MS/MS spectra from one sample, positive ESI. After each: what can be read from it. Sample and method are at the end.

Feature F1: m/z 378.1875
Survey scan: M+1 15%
strong (>30%): 59.0607 [C2H7N2+]
ID: Ion formula C15H28N3O8+; adduct and structure open. This ion alone may not settle the call. Confidence 0.95. Eluted at 5.1 min. Energy setting: 30.

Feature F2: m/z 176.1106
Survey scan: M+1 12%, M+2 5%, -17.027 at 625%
strong (>30%): 109.1013 [C8H13+ (H5NOS lost)] 176.1105 [C8H18NOS+ precursor]
medium (5-30%): 55.0547 [C4H7+] 67.0545 [C5H7+] 83.0856 [C6H11+ (C2H7NOS lost)]
weak (<5%): 57.0702 [C4H9+] 69.0700 [C5H9+] 70.0732 72.0445 [C3H6NO+] 81.0701 [C6H9+ (C2H9NOS lost)] 86.0601 [C4H8NO+ (C4H10S lost)] 87.0266 [C4H7S+ (C4H11NO lost)] 142.1230 [C8H16NO+ (H2S lost)]
ID: Ion formula C8H18NOS+; adduct and structure open. Confidence 0.97. Eluted at 5.1 min. Energy setting: 30.

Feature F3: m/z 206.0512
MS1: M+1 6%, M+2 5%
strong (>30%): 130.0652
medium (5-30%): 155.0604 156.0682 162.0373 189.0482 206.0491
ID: Not annotated. Eluted at 5.1 min. Energy setting: 30.

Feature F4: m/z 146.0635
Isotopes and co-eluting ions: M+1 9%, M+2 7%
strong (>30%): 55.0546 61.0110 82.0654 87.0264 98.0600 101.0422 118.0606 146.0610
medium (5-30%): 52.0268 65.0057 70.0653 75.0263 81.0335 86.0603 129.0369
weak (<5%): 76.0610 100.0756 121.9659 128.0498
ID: Unknown. Eluted at 5.2 min. Energy setting: 30.

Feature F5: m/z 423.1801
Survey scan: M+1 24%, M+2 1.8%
strong (>30%): 149.0744 [C5H13N2OS+] 293.1167 [C11H21N2O5S+] 405.1692 [C17H29N2O7S+ (H2O lost)]
medium (5-30%): 78.0373 [C2H8NS+] 102.0373 [C4H8NS+] 103.0391 [C4H7O3+] 126.0551 [C6H8NO2+] 131.0637 [C5H11N2S+] 132.0478 [C5H10NOS+] 180.0656 [C9H10NO3+] 261.1268 [C11H21N2O3S+]
weak (<5%): 198.0764 [C9H12NO4+] 231.1167 [C10H19N2O2S+]
ID: Ion C17H31N2O8S+, likely [M+H]+ of C17H30N2O8S; structure open. Confidence 0.99. Eluted at 5.2 min. Energy setting: 30.
Candidates for C17H30N2O8S [M+H]+, with the chance of each: CC(C)(CO)C(O)C(=O)NCCC(=O)NCCSC(=O)CC(O)CCC(=O)O 11%; CC(O)(CC(=O)O)CC(=O)SCCNC(=O)CCNC(=O)C(O)C(C)(C)CO (in silico) 5%; not listed 84%

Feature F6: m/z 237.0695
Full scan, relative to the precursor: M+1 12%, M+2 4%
strong (>30%): 130.0653 [C9H8N+]
medium (5-30%): 117.0575 [C8H7N+•] 144.0684 147.0557 [C8H7N2O+ (C3H6OS lost)] 160.0759 [C10H10NO+ (CH3NOS lost)] 162.0375 [C9H8NS+ (C2H5NO2 lost)] 189.0483 [C10H9N2S+ (CH4O2 lost)] 206.0511 [C10H10N2OS+•]
ID: Ion formula C11H13N2O2S+; adduct and structure open. Likely class: Indoles and derivatives. Confidence 0.99. Eluted at 5.2 min. Energy setting: 30.

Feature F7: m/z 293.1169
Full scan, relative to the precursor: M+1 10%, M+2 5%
strong (>30%): 149.0745 [C5H13N2OS+] 293.1167 [C11H21N2O5S+ precursor]
medium (5-30%): 78.0373 [C2H8NS+] 85.0285 [C4H5O2+] 102.0374 [C4H8NS+] 103.0391 [C4H7O3+] 120.0480 [C4H10NOS+] 126.0551 [C6H8NO2+] 127.0390 [C6H7O3+] 131.0639 [C5H11N2S+] 132.0479 [C5H10NOS+] 175.0537 [C6H11N2O2S+] 180.0656 [C9H10NO3+] 198.0764 [C9H12NO4+ (C2H9NOS lost)] 231.1164 [C10H19N2O2S+ (CH2O3 lost)] 275.1064 [C11H19N2O4S+ (H2O lost)]
weak (<5%): 154.0863 [C8H12NO2+] 216.0867 [C9H14NO5+ (C2H7NS lost)]
ID: Ion formula C11H21N2O5S+; adduct and structure open. Confidence 0.91. Eluted at 5.2 min. Energy setting: 30.

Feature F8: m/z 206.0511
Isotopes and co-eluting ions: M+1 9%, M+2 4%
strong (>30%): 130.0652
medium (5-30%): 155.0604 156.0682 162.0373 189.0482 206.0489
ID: No confident match or formula. Eluted at 5.2 min. Energy setting: 30.

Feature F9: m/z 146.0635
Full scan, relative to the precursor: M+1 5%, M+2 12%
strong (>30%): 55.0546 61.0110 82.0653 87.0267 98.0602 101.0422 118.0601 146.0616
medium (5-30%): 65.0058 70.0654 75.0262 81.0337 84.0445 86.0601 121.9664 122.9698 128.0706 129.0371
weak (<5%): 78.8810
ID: Unassigned. Eluted at 5.2 min. Energy setting: 30.

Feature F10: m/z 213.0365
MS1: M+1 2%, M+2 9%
strong (>30%): 141.9993 [C2H8NO2S2+ (C3H5NO lost)] 213.0364 [C5H13N2O3S2+ precursor]
medium (5-30%): 123.9887 [C2H6NOS2+ (C3H7NO2 lost)] 184.0099 [C4H10NO3S2+ (CH3N lost)] 196.0100 [C5H10NO3S2+ (NH3 lost)]
weak (<5%): 165.9994 [C4H8NO2S2+ (CH5NO lost)]
ID: Ion formula C5H13N2O3S2+; adduct and structure open. Likely class: Carboxylic acids and derivatives. Confidence 0.99. Eluted at 5.2 min. Energy setting: 30.

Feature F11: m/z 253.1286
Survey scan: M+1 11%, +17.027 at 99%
strong (>30%): 73.0649 [C4H9O+] 85.0286 [C4H5O2+]
medium (5-30%): 55.0546 [C4H7+] 61.0287 [C2H5O2+] 69.0337 [C4H5O+] 91.0391 [C3H7O3+] 97.0286 [C5H5O2+] 109.0285 [C6H5O2+] 127.0391 [C6H7O3+] 145.0498 163.0601 [C6H11O5+ (C4H10O2 lost)] 195.0516
weak (<5%): 99.0442 [C5H7O2+]
ID: Ion C10H21O7+, likely [M+H]+ of C10H20O7; structure open. Confidence 0.99. Eluted at 5.2 min. Energy setting: 30.

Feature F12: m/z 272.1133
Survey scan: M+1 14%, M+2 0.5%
strong (>30%): 110.0602 [C6H8NO+]
medium (5-30%): 85.0286 [C4H5O2+] 272.1134 [C12H18NO6+ precursor]
ID: Ion formula C12H18NO6+; adduct and structure open. Confidence 1.00. Eluted at 5.2 min. Energy setting: 30.

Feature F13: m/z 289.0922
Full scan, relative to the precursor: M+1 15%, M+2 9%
strong (>30%): 127.0391 [C6H7O3+]
medium (5-30%): 85.0285 [C4H5O2+]
ID: Ion formula C12H17O8+; adduct and structure open. Confidence 1.00. Eluted at 5.2 min. Energy setting: 30.

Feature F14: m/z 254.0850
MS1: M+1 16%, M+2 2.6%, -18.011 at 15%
strong (>30%): 132.0479 [C5H10NOS+]
medium (5-30%): 71.9904 [C2H2NS+] 105.0337 [C7H5O+]
ID: Ion formula C12H16NO3S+; adduct and structure open. Likely class: Benzene and substituted derivatives. Confidence 0.98. Eluted at 5.2 min. Energy setting: 30.

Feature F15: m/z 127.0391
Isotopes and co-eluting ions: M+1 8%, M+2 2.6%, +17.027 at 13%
strong (>30%): 127.0391 [C6H7O3+ precursor]
weak (<5%): 53.0390 [C4H5+ (C2H2O3 lost)] 69.0336 [C4H5O+ (C2H2O2 lost)] 81.0336 [C5H5O+ (CH2O2 lost)] 109.0287 [C6H5O2+ (H2O lost)]
ID: Ion formula C6H7O3+; adduct and structure open. Likely class: Pyrans. Confidence 1.00. Eluted at 5.2 min. Energy setting: 30.

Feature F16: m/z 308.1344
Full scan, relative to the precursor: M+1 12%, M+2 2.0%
strong (>30%): 111.0442 [C6H7O2+]
medium (5-30%): 83.0493 [C5H7O+] 85.0285 [C4H5O2+]
weak (<5%): 255.0865 [C12H15O6+ (2 H2O + NH3 lost)]
ID: Ion C12H22NO8+, likely [M+NH4]+ of C12H18O8; structure open. Likely class: Organooxygen compounds. Confidence 1.00. Eluted at 5.2 min. Energy setting: 30.
Candidates for C12H18O8 [M+NH4]+, with the chance of each: OCc1ccc(COC2OC(CO)C(O)C(O)C2O)o1 9%; OCc1occc1COC1OC(CO)C(O)C(O)C1O 4%; not listed 87%

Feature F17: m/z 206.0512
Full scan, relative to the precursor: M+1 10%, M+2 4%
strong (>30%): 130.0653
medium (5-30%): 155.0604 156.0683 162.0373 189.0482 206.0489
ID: Unassigned. Eluted at 5.2 min. Energy setting: 30.

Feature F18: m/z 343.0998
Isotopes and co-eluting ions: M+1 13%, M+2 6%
strong (>30%): 141.9993 [C2H8NO2S2+] 213.0366 [C5H13N2O3S2+]
medium (5-30%): 123.9886 184.0100 [C4H10NO3S2+] 325.0890 [C11H21N2O5S2+ (H2O lost)]
ID: Ion C11H23N2O6S2+, likely [M+H]+ of C11H22N2O6S2; structure open. Confidence 0.99. Eluted at 5.3 min. Energy setting: 30.
Candidates for C11H22N2O6S2 [M+H]+, with the chance of each: CC(C)(CO)C(O)C(=O)NCCC(=O)NCCS(=O)(O)=S (in silico) 22%; not listed 78%

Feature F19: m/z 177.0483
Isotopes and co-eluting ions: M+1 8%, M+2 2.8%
strong (>30%): 144.0683 [C9H8N2+•] 177.0483 [C9H9N2S+ precursor]
medium (5-30%): 145.0286
ID: Ion C9H9N2S+, likely [M+H]+ of C9H8N2S; structure open. Confidence 0.95. Eluted at 5.3 min. Energy setting: 30.

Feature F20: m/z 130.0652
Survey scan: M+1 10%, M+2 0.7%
strong (>30%): 130.0653 [C9H8N+ precursor]
weak (<5%): 84.0445 103.0544 [C8H7+ (HCN lost)]
ID: Ion formula C9H8N+; adduct and structure open. Confidence 0.99. Eluted at 5.3 min. Energy setting: 30.

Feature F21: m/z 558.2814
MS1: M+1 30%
strong (>30%): 160.0758 [C10H10NO+] 207.0654 [C11H11O4+] 264.1233 [C14H18NO4+] 352.2233 [C18H30N3O4+] 558.2812 [C29H40N3O8+ precursor]
medium (5-30%): 175.0391 [C10H7O3+] 278.1387 [C15H20NO4+] 335.1966 [C18H27N2O4+]
weak (<5%): 72.0809 [C4H10N+] 145.0523 147.0441 [C9H7O2+]
ID: Ion C29H40N3O8+, likely [M+H]+ of C29H39N3O8; structure open. Confidence 0.99. Eluted at 5.3 min. Energy setting: 30.
Candidates for C29H39N3O8 [M+H]+, with the chance of each: N(1),N(8)-bis(sinapoyl)-spermidine, COc1cc(C=CC(=O)NCCCCNCCCNC(=O)C=Cc2cc(OC)c(O)c(OC)c2)cc(OC)c1O 54%; COc1cc(C=CC(=O)NCCCCN(CCCN)C(=O)C=Cc2cc(OC)c(O)c(OC)c2)cc(OC)c1O 11%; COc1cc(C=CC(=O)NCCCN(CCCCN)C(=O)C=Cc2cc(OC)c(O)c(OC)c2)cc(OC)c1O 9%; not listed 26%

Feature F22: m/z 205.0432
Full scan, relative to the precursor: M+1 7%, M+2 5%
strong (>30%): 147.0554 [C8H7N2O+ (C2H2S lost)] 205.0432 [C10H9N2OS+ precursor]
medium (5-30%): 130.0653 [C9H8N+ (CHNOS lost)] 132.0445 [C8H6NO+ (C2H3NS lost)] 143.0605 [C9H7N2+ (CH2OS lost)] 148.0218 [C8H6NS+ (C2H3NO lost)] 160.0216 [C9H6NS+ (CH3NO lost)] 187.0328 [C10H7N2S+ (H2O lost)] 188.0403 [C10H8N2S+•]
weak (<5%): 117.0572 144.0684 [C9H8N2+•] 146.0602 [C9H8NO+ (CHNS lost)] 173.0295 175.0444 177.0482 [C9H9N2S+ (CO lost)]
ID: Ion formula C10H9N2OS+; adduct and structure open. Confidence 0.95. Eluted at 5.3 min. Energy setting: 30.

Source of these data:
Source: Arabidopsis thaliana
MS platform: Thermo Q Exactive HF hybrid Orbitrap
Method: HILIC amide, positive mode
Material: plant tissue
Dataset: Arabidopsis Nit1 knockout metabolomics
